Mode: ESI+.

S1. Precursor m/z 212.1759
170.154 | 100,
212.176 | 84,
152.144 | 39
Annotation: Likely formula C11H21N3O ([M+H]+, ion C11H22N3O+). Estimated probability 0.82. Elutes at 5.5 min.
Assigned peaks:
212.176 C11H22N3O+ (precursor)
170.154 C10H20NO+ (loss of CH2N2)
152.144 C10H18N+ (loss of CH4N2O)

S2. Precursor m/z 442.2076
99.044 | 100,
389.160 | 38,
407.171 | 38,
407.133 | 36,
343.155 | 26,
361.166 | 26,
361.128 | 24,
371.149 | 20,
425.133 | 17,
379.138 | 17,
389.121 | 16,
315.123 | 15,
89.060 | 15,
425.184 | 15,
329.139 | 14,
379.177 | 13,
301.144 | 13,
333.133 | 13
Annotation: Likely formula C21H28O9 ([M+NH4]+, ion C21H32NO9+). Estimated probability 0.99. Elutes at 5.2 min.
Assigned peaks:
407.171 C21H27O8+ (loss of H2O + NH3)
389.160 C21H25O7+ (loss of 2 H2O + NH3)
379.138 C19H23O8+ (loss of C2H9NO)
371.149 C21H23O6+ (loss of H9NO3)
361.166 C20H25O6+ (loss of CH7NO3)
361.128 C19H21O7+ (loss of C2H11NO2)
343.155 C20H23O5+ (loss of CH9NO4)
333.133 C18H21O6+
329.139 C19H21O5+
315.123 C18H19O5+
301.144 C18H21O4+
99.044 C5H7O2+
89.060 C4H9O2+

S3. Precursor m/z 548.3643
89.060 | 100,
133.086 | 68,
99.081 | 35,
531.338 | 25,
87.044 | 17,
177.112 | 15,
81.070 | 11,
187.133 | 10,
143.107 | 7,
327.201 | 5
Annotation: Likely formula C24H50O12 ([M+NH4]+, ion C24H54NO12+). Estimated probability 0.99. Elutes at 5.2 min.
Assigned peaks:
531.338 C24H51O12+ (loss of NH3)
327.201 C14H31O8+
187.133 C10H19O3+
177.112 C8H17O4+
143.107 C8H15O2+
133.086 C6H13O3+
99.081 C6H11O+
89.060 C4H9O2+
87.044 C4H7O2+
81.070 C6H9+

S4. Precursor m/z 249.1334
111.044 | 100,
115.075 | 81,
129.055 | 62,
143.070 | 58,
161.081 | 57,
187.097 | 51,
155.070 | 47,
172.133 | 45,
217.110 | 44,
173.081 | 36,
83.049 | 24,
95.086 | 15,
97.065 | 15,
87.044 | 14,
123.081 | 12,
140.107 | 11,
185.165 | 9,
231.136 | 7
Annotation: Likely formula C11H20O6 ([M+H]+, ion C11H21O6+). Estimated probability 0.96. Elutes at 4.9 min.
Assigned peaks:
187.097 C9H15O4+ (loss of C2H6O2)
173.081 C8H13O4+ (loss of C3H8O2)
161.081 C7H13O4+ (loss of C4H8O2)
155.070 C8H11O3+ (loss of C3H10O3)
143.070 C7H11O3+
129.055 C6H9O3+
123.081 C8H11O+
115.075 C6H11O2+
111.044 C6H7O2+
97.065 C6H9O+
95.086 C7H11+
87.044 C4H7O2+
83.049 C5H7O+
Ranked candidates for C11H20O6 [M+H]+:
6-O-[2-(2-hydroxyethoxy)ethyl] 1-O-methyl hexanedioate, COC(=O)CCCCC(=O)OCCOCCO (in silico): 13%
O=C(O)CCCCCC(=O)OCCOCCO (in silico): 4%
other: 83%

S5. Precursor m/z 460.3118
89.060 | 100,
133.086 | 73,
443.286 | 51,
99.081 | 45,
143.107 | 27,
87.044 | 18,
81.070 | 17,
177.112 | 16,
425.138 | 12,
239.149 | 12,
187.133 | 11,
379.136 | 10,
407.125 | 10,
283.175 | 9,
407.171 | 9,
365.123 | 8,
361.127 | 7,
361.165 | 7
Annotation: Likely formula C20H42O10 ([M+NH4]+, ion C20H46NO10+). Estimated probability 0.99. Elutes at 4.9 min.
Assigned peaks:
443.286 C20H43O10+ (loss of NH3)
283.175 C12H27O7+
239.149 C10H23O6+
187.133 C10H19O3+
177.112 C8H17O4+
143.107 C8H15O2+
133.086 C6H13O3+
99.081 C6H11O+
89.060 C4H9O2+
87.044 C4H7O2+
81.070 C6H9+

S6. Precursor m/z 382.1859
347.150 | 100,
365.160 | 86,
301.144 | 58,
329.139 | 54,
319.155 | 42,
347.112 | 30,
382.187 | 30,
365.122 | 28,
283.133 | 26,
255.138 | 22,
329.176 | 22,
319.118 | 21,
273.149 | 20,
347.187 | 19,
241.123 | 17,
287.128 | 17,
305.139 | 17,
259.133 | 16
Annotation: Likely formula C19H24O7 ([M+NH4]+, ion C19H28NO7+). Estimated probability 0.98. Elutes at 5.3 min.
Assigned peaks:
382.187 C19H28NO7+ (precursor)
365.160 C19H25O7+ (loss of NH3)
347.150 C19H23O6+ (loss of H2O + NH3)
329.139 C19H21O5+ (loss of 2 H2O + NH3)
319.155 C18H23O5+ (loss of CH5NO2)
319.118 C17H19O6+ (loss of C2H9NO)
305.139 C17H21O5+ (loss of C2H7NO2)
301.144 C18H21O4+ (loss of CH7NO3)
287.128 C17H19O4+ (loss of C2H9NO3)
283.133 C18H19O3+ (loss of CH9NO4)
273.149 C17H21O3+
259.133 C16H19O3+
255.138 C17H19O2+
241.123 C16H17O2+

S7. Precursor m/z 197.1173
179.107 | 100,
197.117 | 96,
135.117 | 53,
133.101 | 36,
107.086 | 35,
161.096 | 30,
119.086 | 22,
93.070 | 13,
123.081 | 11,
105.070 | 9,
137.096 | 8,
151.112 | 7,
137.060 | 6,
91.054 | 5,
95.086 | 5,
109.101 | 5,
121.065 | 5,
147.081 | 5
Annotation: Loliolide, C11H16O3, [M+H]+, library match (level 2). SMILES CC1(C)CC(O)CC2(C)OC(=O)C=C12. Elutes at 5.0 min.
Assigned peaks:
197.117 C11H17O3+ (precursor)
179.107 C11H15O2+ (loss of H2O)
161.096 C11H13O+ (loss of 2 H2O)
151.112 C10H15O+ (loss of CH2O2)
137.096 C9H13O+ (loss of C2H4O2)
137.060 C8H9O2+ (loss of C3H8O)
135.117 C10H15+ (loss of CH2O3)
133.101 C10H13+ (loss of CH2O2 + H2O)
123.081 C8H11O+ (loss of C3H6O2)
121.065 C8H9O+ (loss of C3H8O2)
119.086 C9H11+ (loss of C2H6O3)
109.101 C8H13+ (loss of C3H4O3)
107.086 C8H11+ (loss of C3H6O3)
105.070 C8H9+ (loss of C3H8O3)
95.086 C7H11+
93.070 C7H9+
91.054 C7H7+

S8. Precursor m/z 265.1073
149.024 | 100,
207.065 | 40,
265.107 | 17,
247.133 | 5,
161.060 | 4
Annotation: Ion formula C14H17O5+; adduct and structure open. Estimated probability 1.00. Elutes at 5.5 min.
Assigned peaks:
265.107 C14H17O5+ (precursor)
207.065 C11H11O4+ (loss of C3H6O)
161.060 C10H9O2+
149.024 C8H5O3+

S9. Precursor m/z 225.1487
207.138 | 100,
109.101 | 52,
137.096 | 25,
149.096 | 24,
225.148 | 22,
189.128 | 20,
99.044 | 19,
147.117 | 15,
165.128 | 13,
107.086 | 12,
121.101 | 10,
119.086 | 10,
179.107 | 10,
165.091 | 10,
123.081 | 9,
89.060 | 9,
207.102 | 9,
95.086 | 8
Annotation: Likely formula C13H20O3 ([M+H]+, ion C13H21O3+). Estimated probability 0.89. Elutes at 5.4 min.
Assigned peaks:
225.148 C13H21O3+ (precursor)
207.138 C13H19O2+ (loss of H2O)
189.128 C13H17O+ (loss of 2 H2O)
179.107 C11H15O2+ (loss of C2H6O)
165.128 C11H17O+ (loss of C2H4O2)
165.091 C10H13O2+ (loss of C3H8O)
149.096 C10H13O+ (loss of C3H8O2)
147.117 C11H15+ (loss of C2H6O3)
137.096 C9H13O+ (loss of C4H8O2)
123.081 C8H11O+
121.101 C9H13+
119.086 C9H11+
109.101 C8H13+
107.086 C8H11+
99.044 C5H7O2+
95.086 C7H11+

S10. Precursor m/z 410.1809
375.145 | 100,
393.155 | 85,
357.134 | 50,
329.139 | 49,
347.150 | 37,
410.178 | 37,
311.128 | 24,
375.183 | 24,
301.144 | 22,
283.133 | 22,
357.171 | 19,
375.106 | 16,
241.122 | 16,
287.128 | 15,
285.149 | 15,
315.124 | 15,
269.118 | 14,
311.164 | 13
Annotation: Likely formula C20H24O8 ([M+NH4]+, ion C20H28NO8+). Estimated probability 0.97. Elutes at 4.8 min.
Assigned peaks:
410.178 C20H28NO8+ (precursor)
393.155 C20H25O8+ (loss of NH3)
375.145 C20H23O7+ (loss of H2O + NH3)
357.134 C20H21O6+ (loss of 2 H2O + NH3)
347.150 C19H23O6+ (loss of CH5NO2)
329.139 C19H21O5+ (loss of CH7NO3)
315.124 C18H19O5+ (loss of C2H9NO3)
311.128 C19H19O4+ (loss of CH9NO4)
301.144 C18H21O4+
287.128 C17H19O4+
285.149 C18H21O3+
283.133 C18H19O3+
269.118 C17H17O3+
241.122 C16H17O2+

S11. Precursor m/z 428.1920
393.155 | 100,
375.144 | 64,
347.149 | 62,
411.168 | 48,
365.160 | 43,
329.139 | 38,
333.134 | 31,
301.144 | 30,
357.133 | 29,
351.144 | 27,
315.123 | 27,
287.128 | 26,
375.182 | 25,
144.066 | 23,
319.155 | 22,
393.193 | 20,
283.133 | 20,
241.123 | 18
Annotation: Ion formula C20H30NO9+; adduct and structure open. Estimated probability 1.00. Elutes at 5.4 min.
Assigned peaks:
393.155 C20H25O8+ (loss of H2O + NH3)
375.144 C20H23O7+ (loss of 2 H2O + NH3)
365.160 C19H25O7+ (loss of CH5NO2)
357.133 C20H21O6+ (loss of H9NO3)
351.144 C18H23O7+ (loss of C2H7NO2)
347.149 C19H23O6+ (loss of CH7NO3)
333.134 C18H21O6+ (loss of C2H9NO3)
329.139 C19H21O5+ (loss of CH9NO4)
319.155 C18H23O5+
315.123 C18H19O5+
301.144 C18H21O4+
287.128 C17H19O4+
283.133 C18H19O3+

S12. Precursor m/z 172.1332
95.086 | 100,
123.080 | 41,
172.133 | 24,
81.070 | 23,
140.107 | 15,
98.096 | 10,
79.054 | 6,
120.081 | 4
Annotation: Ion formula C9H18NO2+; adduct and structure open. Estimated probability 0.97. Elutes at 4.9 min.
Assigned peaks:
172.133 C9H18NO2+ (precursor)
140.107 C8H14NO+ (loss of CH4O)
123.080 C8H11O+ (loss of CH7NO)
120.081 C8H10N+ (loss of CH8O2)
98.096 C6H12N+ (loss of C3H6O2)
95.086 C7H11+ (loss of C2H7NO2)
81.070 C6H9+ (loss of C3H9NO2)
79.054 C6H7+ (loss of C3H11NO2)

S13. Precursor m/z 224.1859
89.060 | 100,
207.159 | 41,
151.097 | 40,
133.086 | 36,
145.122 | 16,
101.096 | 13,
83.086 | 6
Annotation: C10H22O4, seen as [M+NH4]+; assigned to Triethylene glycol monobutyl ether, CCCCOCCOCCOCCO. Estimated probability 0.96. Elutes at 5.4 min.
Assigned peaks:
207.159 C10H23O4+ (loss of NH3)
151.097 C6H15O4+ (piece *OCCOCCOCCO)
145.122 C8H17O2+ (piece *CCOCCOCCCC)
101.096 C6H13O+ (piece *CCOCCCC)
89.060 C4H9O2+ (piece *CCOCCO)
83.086 C6H11+
Ranked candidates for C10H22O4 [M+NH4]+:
Triethylene glycol monobutyl ether, CCCCOCCOCCOCCO: 96%
other: 4%

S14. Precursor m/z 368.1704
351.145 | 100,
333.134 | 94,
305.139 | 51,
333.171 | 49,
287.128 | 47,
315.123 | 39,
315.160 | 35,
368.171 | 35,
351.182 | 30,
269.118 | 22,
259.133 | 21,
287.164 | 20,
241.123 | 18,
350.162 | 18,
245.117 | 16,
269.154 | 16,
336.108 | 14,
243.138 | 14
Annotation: Ion formula C18H26NO7+; adduct and structure open. Estimated probability 1.00. Elutes at 5.2 min.
Assigned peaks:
368.171 C18H26NO7+ (precursor)
351.145 C18H23O7+ (loss of NH3)
333.134 C18H21O6+ (loss of H2O + NH3)
315.123 C18H19O5+ (loss of 2 H2O + NH3)
305.139 C17H21O5+ (loss of CH5NO2)
287.128 C17H19O4+ (loss of CH7NO3)
269.118 C17H17O3+ (loss of CH9NO4)
259.133 C16H19O3+
245.117 C15H17O3+
243.138 C16H19O2+
241.123 C16H17O2+

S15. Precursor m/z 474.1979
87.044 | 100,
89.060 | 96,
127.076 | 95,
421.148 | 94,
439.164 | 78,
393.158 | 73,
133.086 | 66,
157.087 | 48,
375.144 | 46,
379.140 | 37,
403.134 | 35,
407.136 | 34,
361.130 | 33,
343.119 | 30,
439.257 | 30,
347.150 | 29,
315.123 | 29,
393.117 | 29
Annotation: Ion formula C21H32NO11+; adduct and structure open. Estimated probability 0.97. Elutes at 4.8 min.
Assigned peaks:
375.144 C20H23O7+ (loss of CH9NO4)
361.130 C19H21O7+
343.119 C19H19O6+
315.123 C18H19O5+
157.087 C8H13O3+
133.086 C6H13O3+
127.076 C7H11O2+
89.060 C4H9O2+
87.044 C4H7O2+

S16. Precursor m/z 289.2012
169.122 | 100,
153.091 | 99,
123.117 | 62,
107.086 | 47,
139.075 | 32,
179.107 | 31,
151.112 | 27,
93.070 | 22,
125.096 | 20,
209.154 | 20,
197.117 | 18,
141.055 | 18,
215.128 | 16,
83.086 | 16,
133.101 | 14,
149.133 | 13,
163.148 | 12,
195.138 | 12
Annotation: Likely formula C15H28O5 ([M+H]+, ion C15H29O5+). Estimated probability 0.91. Elutes at 4.8 min.
Assigned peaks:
215.128 C11H19O4+ (loss of C4H10O)
209.154 C13H21O2+ (loss of C2H8O3)
195.138 C12H19O2+ (loss of C3H10O3)
169.122 C10H17O2+
163.148 C12H19+
153.091 C9H13O2+
151.112 C10H15O+
149.133 C11H17+
141.055 C7H9O3+
139.075 C8H11O2+
133.101 C10H13+
125.096 C8H13O+
123.117 C9H15+
107.086 C8H11+
93.070 C7H9+
83.086 C6H11+

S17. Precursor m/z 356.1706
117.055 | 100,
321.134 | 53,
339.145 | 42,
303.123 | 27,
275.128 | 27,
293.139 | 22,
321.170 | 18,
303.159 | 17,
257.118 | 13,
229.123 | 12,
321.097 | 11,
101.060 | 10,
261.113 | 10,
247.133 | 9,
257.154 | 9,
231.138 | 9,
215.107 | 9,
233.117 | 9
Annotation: Ion formula C17H26NO7+; adduct and structure open. Estimated probability 1.00. Elutes at 4.9 min.
Assigned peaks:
339.145 C17H23O7+ (loss of NH3)
321.134 C17H21O6+ (loss of H2O + NH3)
303.123 C17H19O5+ (loss of 2 H2O + NH3)
293.139 C16H21O5+ (loss of CH5NO2)
275.128 C16H19O4+ (loss of CH7NO3)
261.113 C15H17O4+ (loss of C2H9NO3)
257.118 C16H17O3+ (loss of CH9NO4)
247.133 C15H19O3+
233.117 C14H17O3+
231.138 C15H19O2+
229.123 C15H17O2+
215.107 C14H15O2+
117.055 C5H9O3+
101.060 C5H9O2+

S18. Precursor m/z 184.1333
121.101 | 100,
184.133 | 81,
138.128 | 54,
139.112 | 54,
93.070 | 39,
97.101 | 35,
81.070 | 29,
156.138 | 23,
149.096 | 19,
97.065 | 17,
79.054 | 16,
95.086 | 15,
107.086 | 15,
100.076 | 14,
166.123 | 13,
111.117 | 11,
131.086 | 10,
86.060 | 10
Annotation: Level 3: related to the [M+H-H2O]+ ion of Sebacic acid, O=C(O)CCCCCCCCC(=O)O, with +HN -O (-0.9840 Da). That gives C10H18NO2+. The scaffold is a hypothesis. Elutes at 5.0 min.
Assigned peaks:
184.133 C10H18NO2+ (precursor)
166.123 C10H16NO+ (loss of H2O)
156.138 C9H18NO+ (loss of CO)
149.096 C10H13O+ (loss of H2O + NH3)
139.112 C9H15O+ (loss of CH3NO)
138.128 C9H16N+ (loss of CH2O2)
131.086 C10H11+ (loss of 2 H2O + NH3)
121.101 C9H13+ (loss of CH5NO2)
111.117 C8H15+ (loss of C2H3NO2)
107.086 C8H11+ (loss of C2H7NO2)
97.101 C7H13+ (loss of C3H5NO2)
97.065 C6H9O+ (loss of C4H9NO)
95.086 C7H11+ (loss of C3H7NO2)
93.070 C7H9+ (loss of C3H9NO2)
81.070 C6H9+
79.054 C6H7+

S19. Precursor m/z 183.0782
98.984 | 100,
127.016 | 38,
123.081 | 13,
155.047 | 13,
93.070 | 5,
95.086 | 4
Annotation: C6H15O4P, seen as [M+H]+; assigned to Triethyl phosphate, CCOP(=O)(OCC)OCC. Estimated probability 0.96. Elutes at 5.5 min.
Assigned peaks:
155.047 C4H12O4P+ (loss of C2H4)
127.016 C2H8O4P+ (loss of C4H8)
98.984 H4O4P+ (loss of C6H12)
Ranked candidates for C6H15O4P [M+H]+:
Triethyl phosphate, CCOP(=O)(OCC)OCC: 96%
other: 4%

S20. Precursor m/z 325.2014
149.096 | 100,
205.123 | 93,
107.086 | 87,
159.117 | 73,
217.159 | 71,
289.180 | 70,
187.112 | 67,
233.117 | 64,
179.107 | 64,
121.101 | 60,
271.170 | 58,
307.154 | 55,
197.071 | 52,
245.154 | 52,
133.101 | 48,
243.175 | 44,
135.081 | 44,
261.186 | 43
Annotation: Ion formula C18H29O5+; adduct and structure open. Estimated probability 1.00. Elutes at 5.5 min.
Assigned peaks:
289.180 C18H25O3+ (loss of 2 H2O)
271.170 C18H23O2+ (loss of 3 H2O)
261.186 C17H25O2+ (loss of CH2O2 + H2O)
245.154 C16H21O2+ (loss of C2H8O3)
243.175 C17H23O+ (loss of CH6O4)
217.159 C15H21O+
205.123 C13H17O2+
179.107 C11H15O2+
159.117 C12H15+
149.096 C10H13O+
135.081 C9H11O+
133.101 C10H13+
121.101 C9H13+
107.086 C8H11+

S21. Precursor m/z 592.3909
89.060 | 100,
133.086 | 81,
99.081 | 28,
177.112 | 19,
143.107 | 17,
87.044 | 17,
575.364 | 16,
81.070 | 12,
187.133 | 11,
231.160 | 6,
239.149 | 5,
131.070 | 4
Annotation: Likely formula C26H54O13 ([M+NH4]+, ion C26H58NO13+). Class: Organooxygen compounds. Estimated probability 0.99. Elutes at 5.5 min.
Assigned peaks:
575.364 C26H55O13+ (loss of NH3)
239.149 C10H23O6+
231.160 C12H23O4+
187.133 C10H19O3+
177.112 C8H17O4+
143.107 C8H15O2+
133.086 C6H13O3+
131.070 C6H11O3+
99.081 C6H11O+
89.060 C4H9O2+
87.044 C4H7O2+
81.070 C6H9+

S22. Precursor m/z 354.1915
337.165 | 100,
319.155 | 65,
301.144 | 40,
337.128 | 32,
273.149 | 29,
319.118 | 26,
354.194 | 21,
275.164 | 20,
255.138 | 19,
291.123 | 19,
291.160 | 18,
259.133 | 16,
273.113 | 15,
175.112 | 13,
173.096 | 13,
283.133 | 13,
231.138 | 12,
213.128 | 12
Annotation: Ion formula C18H28NO6+; adduct and structure open. Estimated probability 1.00. Elutes at 5.4 min.
Assigned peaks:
354.194 C18H28NO6+ (precursor)
337.165 C18H25O6+ (loss of NH3)
319.155 C18H23O5+ (loss of H2O + NH3)
301.144 C18H21O4+ (loss of 2 H2O + NH3)
291.160 C17H23O4+ (loss of CH5NO2)
291.123 C16H19O5+ (loss of C2H9NO)
283.133 C18H19O3+ (loss of H9NO3)
275.164 C17H23O3+ (loss of CH5NO3)
273.149 C17H21O3+ (loss of CH7NO3)
273.113 C16H17O4+ (loss of C2H11NO2)
259.133 C16H19O3+ (loss of C2H9NO3)
255.138 C17H19O2+ (loss of CH9NO4)
231.138 C15H19O2+
213.128 C15H17O+
175.112 C12H15O+
173.096 C12H13O+

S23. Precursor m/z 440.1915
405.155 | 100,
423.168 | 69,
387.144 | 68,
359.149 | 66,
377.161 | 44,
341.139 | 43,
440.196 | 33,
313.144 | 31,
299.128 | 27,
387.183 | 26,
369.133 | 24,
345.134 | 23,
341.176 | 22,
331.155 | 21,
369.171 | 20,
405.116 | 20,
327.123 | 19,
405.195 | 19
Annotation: Likely formula C21H26O9 ([M+NH4]+, ion C21H30NO9+). Estimated probability 0.97. Elutes at 5.1 min.
Assigned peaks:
440.196 C21H30NO9+ (precursor)
405.155 C21H25O8+ (loss of H2O + NH3)
387.144 C21H23O7+ (loss of 2 H2O + NH3)
377.161 C20H25O7+ (loss of CH5NO2)
369.133 C21H21O6+ (loss of H9NO3)
359.149 C20H23O6+ (loss of CH7NO3)
345.134 C19H21O6+ (loss of C2H9NO3)
341.139 C20H21O5+ (loss of CH9NO4)
331.155 C19H23O5+
327.123 C19H19O5+
313.144 C19H21O4+
299.128 C18H19O4+

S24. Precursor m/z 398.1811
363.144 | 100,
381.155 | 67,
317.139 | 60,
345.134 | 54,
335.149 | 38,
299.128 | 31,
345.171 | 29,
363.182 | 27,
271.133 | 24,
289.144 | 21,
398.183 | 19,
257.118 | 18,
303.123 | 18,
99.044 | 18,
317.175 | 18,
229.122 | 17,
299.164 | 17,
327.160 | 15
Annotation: Likely formula C19H24O8 ([M+NH4]+, ion C19H28NO8+). Estimated probability 0.98. Elutes at 5.1 min.
Assigned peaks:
398.183 C19H28NO8+ (precursor)
381.155 C19H25O8+ (loss of NH3)
363.144 C19H23O7+ (loss of H2O + NH3)
345.134 C19H21O6+ (loss of 2 H2O + NH3)
335.149 C18H23O6+ (loss of CH5NO2)
317.139 C18H21O5+ (loss of CH7NO3)
303.123 C17H19O5+ (loss of C2H9NO3)
299.128 C18H19O4+ (loss of CH9NO4)
289.144 C17H21O4+
271.133 C17H19O3+
257.118 C16H17O3+
229.122 C15H17O2+
99.044 C5H7O2+

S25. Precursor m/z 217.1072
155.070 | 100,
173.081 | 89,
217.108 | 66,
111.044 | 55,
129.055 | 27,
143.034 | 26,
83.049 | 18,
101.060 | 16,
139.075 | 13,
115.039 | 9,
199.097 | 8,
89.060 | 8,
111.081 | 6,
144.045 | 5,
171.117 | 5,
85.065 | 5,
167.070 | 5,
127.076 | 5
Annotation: Ion formula C10H17O5+; adduct and structure open. Possibly formed in the source. Estimated probability 0.99. Elutes at 4.9 min.
Assigned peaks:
217.108 C10H17O5+ (precursor)
199.097 C10H15O4+ (loss of H2O)
173.081 C8H13O4+ (loss of C2H4O)
167.070 C9H11O3+ (loss of CH6O2)
155.070 C8H11O3+ (loss of C2H6O2)
143.034 C6H7O4+ (loss of C4H10O)
139.075 C8H11O2+ (loss of C2H6O3)
129.055 C6H9O3+ (loss of C4H8O2)
127.076 C7H11O2+ (loss of C3H6O3)
115.039 C5H7O3+
111.081 C7H11O+
111.044 C6H7O2+
101.060 C5H9O2+
89.060 C4H9O2+
85.065 C5H9O+
83.049 C5H7O+

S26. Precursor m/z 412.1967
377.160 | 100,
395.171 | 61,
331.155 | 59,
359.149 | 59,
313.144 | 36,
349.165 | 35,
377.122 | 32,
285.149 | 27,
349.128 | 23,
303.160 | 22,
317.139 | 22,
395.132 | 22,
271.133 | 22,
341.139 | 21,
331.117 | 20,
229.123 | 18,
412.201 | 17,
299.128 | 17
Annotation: Likely formula C20H26O8 ([M+NH4]+, ion C20H30NO8+). Estimated probability 0.98. Elutes at 5.5 min.
Assigned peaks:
412.201 C20H30NO8+ (precursor)
395.171 C20H27O8+ (loss of NH3)
377.160 C20H25O7+ (loss of H2O + NH3)
359.149 C20H23O6+ (loss of 2 H2O + NH3)
349.165 C19H25O6+ (loss of CH5NO2)
349.128 C18H21O7+ (loss of C2H9NO)
341.139 C20H21O5+ (loss of H9NO3)
331.155 C19H23O5+ (loss of CH7NO3)
331.117 C18H19O6+ (loss of C2H11NO2)
317.139 C18H21O5+ (loss of C2H9NO3)
313.144 C19H21O4+ (loss of CH9NO4)
303.160 C18H23O4+
299.128 C18H19O4+
285.149 C18H21O3+
271.133 C17H19O3+
229.123 C15H17O2+

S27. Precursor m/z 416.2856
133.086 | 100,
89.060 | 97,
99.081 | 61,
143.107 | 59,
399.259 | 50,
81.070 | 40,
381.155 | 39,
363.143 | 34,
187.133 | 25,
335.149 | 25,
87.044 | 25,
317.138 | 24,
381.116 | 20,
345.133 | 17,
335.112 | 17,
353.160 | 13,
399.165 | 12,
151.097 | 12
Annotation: Likely formula C18H38O9 ([M+NH4]+, ion C18H42NO9+). Estimated probability 0.96. Elutes at 4.8 min.
Assigned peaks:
399.259 C18H39O9+ (loss of NH3)
187.133 C10H19O3+
151.097 C6H15O4+
143.107 C8H15O2+
133.086 C6H13O3+
99.081 C6H11O+
89.060 C4H9O2+
87.044 C4H7O2+
81.070 C6H9+

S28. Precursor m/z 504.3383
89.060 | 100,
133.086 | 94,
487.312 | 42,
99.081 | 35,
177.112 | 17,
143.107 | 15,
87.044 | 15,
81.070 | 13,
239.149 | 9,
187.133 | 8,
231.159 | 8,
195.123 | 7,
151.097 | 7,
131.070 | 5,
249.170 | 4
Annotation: Likely formula C22H46O11 ([M+NH4]+, ion C22H50NO11+). Class: Organooxygen compounds. Estimated probability 1.00. Elutes at 5.1 min.
Assigned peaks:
487.312 C22H47O11+ (loss of NH3)
249.170 C12H25O5+
239.149 C10H23O6+
231.159 C12H23O4+
195.123 C8H19O5+
187.133 C10H19O3+
177.112 C8H17O4+
151.097 C6H15O4+
143.107 C8H15O2+
133.086 C6H13O3+
131.070 C6H11O3+
99.081 C6H11O+
89.060 C4H9O2+
87.044 C4H7O2+
81.070 C6H9+

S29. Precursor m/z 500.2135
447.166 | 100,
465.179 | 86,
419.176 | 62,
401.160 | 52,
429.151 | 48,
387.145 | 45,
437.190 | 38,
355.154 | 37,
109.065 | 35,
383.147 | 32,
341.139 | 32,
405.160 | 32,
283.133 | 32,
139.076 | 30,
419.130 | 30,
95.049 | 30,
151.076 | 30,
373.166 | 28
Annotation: Ion formula C23H34NO11+; adduct and structure open. Estimated probability 1.00. Elutes at 5.1 min.
Assigned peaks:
447.166 C23H27O9+ (loss of 2 H2O + NH3)
437.190 C18H31NO11+•
401.160 C22H25O7+ (loss of CH9NO4)
387.145 C21H23O7+
373.166 C21H25O6+
355.154 C21H23O5+
341.139 C20H21O5+
151.076 C9H11O2+
139.076 C8H11O2+
109.065 C7H9O+
95.049 C6H7O+

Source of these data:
Source given for the study: environmental samples
MS platform: Q Exactive
Study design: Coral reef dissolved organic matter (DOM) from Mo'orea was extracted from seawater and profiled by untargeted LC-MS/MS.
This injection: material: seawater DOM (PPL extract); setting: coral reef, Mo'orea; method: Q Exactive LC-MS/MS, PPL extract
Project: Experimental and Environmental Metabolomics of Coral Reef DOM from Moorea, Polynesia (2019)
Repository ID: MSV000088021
